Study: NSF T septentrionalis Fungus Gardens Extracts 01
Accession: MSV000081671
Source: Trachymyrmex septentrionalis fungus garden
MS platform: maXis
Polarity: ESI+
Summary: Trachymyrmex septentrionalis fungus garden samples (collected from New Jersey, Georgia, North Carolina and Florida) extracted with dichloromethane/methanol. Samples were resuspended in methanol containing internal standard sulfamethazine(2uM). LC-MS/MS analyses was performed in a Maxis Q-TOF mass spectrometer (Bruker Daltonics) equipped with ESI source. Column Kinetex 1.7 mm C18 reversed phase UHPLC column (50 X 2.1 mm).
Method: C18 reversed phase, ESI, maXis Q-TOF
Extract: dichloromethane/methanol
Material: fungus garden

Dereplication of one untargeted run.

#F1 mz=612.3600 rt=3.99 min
strong (>30%): 289.138 [C12H21N2O6+] 372.213 [C17H30N3O6+] 400.207 [C18H30N3O7+] 471.281 [C22H39N4O7+] 499.276 [C23H39N4O8+]
medium (5-30%): 453.273 [C27H37N2O4+] 472.282 481.265 [C23H37N4O7+] 500.279 612.358 [C29H50N5O9+ (precursor)]
Interpretation: Likely formula C29H49N5O9 ([M+H]+, ion C29H50N5O9+). Likely class: Peptidomimetics. Estimated probability 0.98.

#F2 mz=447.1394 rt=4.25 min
strong (>30%): 192.065 [C10H10NO3+] 248.055 [C12H10NO5+]
medium (5-30%): 177.043 193.069 220.060 [C11H10NO4+] 233.032 249.059
weak (<5%): 221.062 222.074 225.090
Interpretation: Likely formula C21H22N2O9 ([M+H]+, ion C21H23N2O9+). Likely class: Coumarins and derivatives. Estimated probability 0.94.

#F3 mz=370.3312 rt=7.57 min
strong (>30%): 309.278 [C20H37O2+ (loss of C2H7NO)] 352.320 [C22H42NO2+ (loss of H2O)]
medium (5-30%): 183.114 185.128 199.966 244.023 247.107 259.036 310.279 368.332
Interpretation: The ion is C22H44NO3+. Estimated probability 0.99.

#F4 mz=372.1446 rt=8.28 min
strong (>30%): 260.019 [C13H10NOS2+] 316.082 [C17H18NOS2+ (loss of C4H8)] 372.143 [C21H26NOS2+ (precursor)]
medium (5-30%): 191.143 [C13H19O+] 261.021 317.086 318.080
weak (<5%): 192.144 262.014
Interpretation: Likely formula C21H25NOS2 ([M+H]+, ion C21H26NOS2+). Likely class: Benzothiazoles. Estimated probability 0.93.
Possible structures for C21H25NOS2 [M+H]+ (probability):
CC(C)(C)c1cc(Sc2nc3ccccc3s2)cc(C(C)(C)C)c1O (in silico) 0.19
CC(C)(C)c1cc(Sc2nc3ccccc3s2)c(O)c(C(C)(C)C)c1 (in silico) 0.04
none of these 0.77

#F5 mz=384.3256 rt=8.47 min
strong (>30%): 384.325 [C26H42NO+ (precursor)]
medium (5-30%): 182.153 [C11H20NO+] 215.179 [C16H23+] 257.226 [C19H29+] 264.231 [C17H30NO+] 342.279 [C23H36NO+ (loss of C3H6)]
weak (<5%): 187.147 [C14H19+] 284.294 [C18H38NO+] 343.283 382.311
Interpretation: Likely formula C26H41NO ([M+H]+, ion C26H42NO+). Likely class: Prenol lipids. Estimated probability 0.98.
Possible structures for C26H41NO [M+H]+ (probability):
C=CC1(C)CC=C2C(CCC3C(C)(C(=O)NC4CCCCC4)CCCC23C)C1 0.08
C=CC1(C)CCC=C2C1CCC1C(C)(C(=O)NC3CCCCC3)CCCC21C 0.05
none of these 0.87

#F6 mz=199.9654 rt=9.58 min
strong (>30%): 165.977 [C7H4NS2+ (loss of H2S)] 166.986 [C7H5NS2+•] 199.966 [C7H6NS3+ (precursor)]
medium (5-30%): 167.986 168.983
weak (<5%): 169.995
Interpretation: Likely formula C7H5NS3 ([M+H]+, ion C7H6NS3+). Estimated probability 1.00.
Possible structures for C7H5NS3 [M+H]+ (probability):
2-(disulfanyl)-1,3-benzothiazole, SSc1nc2ccccc2s1 0.38
none of these 0.62

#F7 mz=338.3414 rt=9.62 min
strong (>30%): 256.263 [C16H34NO+ (loss of C6H10)] 338.342 [C22H44NO+ (precursor)]
medium (5-30%): 257.266 284.295 [C18H38NO+ (loss of C4H6)]
weak (<5%): 224.129 228.232 285.296
Interpretation: Likely formula C22H43NO ([M+H]+, ion C22H44NO+). Estimated probability 0.92.
Possible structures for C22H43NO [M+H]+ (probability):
N-cyclohexylhexadecanamide, CCCCCCCCCCCCCCCC(=O)NC1CCCCC1 0.34
none of these 0.66

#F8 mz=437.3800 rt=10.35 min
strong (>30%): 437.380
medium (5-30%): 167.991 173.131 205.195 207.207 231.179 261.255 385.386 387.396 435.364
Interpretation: Not annotated.

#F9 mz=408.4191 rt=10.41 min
strong (>30%): 326.341 [C21H44NO+ (loss of C6H10)]
medium (5-30%): 256.260 327.345 408.421 [C27H54NO+ (precursor)]
weak (<5%): 257.265 328.352
Interpretation: Likely formula C27H53NO ([M+H]+, ion C27H54NO+). Likely class: Fatty Acyls. Estimated probability 0.94.

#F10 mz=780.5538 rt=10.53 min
strong (>30%): 184.073 [C5H15NO4P+]
medium (5-30%): 185.074 284.295 [C18H38NO+] 308.293 [C20H38NO+] 368.388 [C24H50NO+] 404.349 566.548 [C36H72NO3+] 777.585 778.596 780.564
Interpretation: PC 36:5, C44H78NO8P, [M+H]+; phosphatidylcholine by its class-specific fragments.

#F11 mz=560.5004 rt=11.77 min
strong (>30%): 332.293 [C20H39NNaO+] 560.502 [C34H67NNaO3+ (precursor)]
medium (5-30%): 304.263 [C20H34NO+] 333.299 334.294 434.428
weak (<5%): 305.263 308.296 [C20H38NO+] 410.353 542.441
Interpretation: Likely formula C34H67NO3 ([M+Na]+, ion C34H67NNaO3+). Another ion of the same compound would help confirm this. Estimated probability 0.91.

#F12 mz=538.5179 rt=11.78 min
strong (>30%): 282.279 [C18H36NO+] 310.309 [C20H40NO+]
medium (5-30%): 283.286 311.313
weak (<5%): 184.166 300.309
Interpretation: Likely formula C34H67NO3 ([M+H]+, ion C34H68NO3+). Estimated probability 0.97.
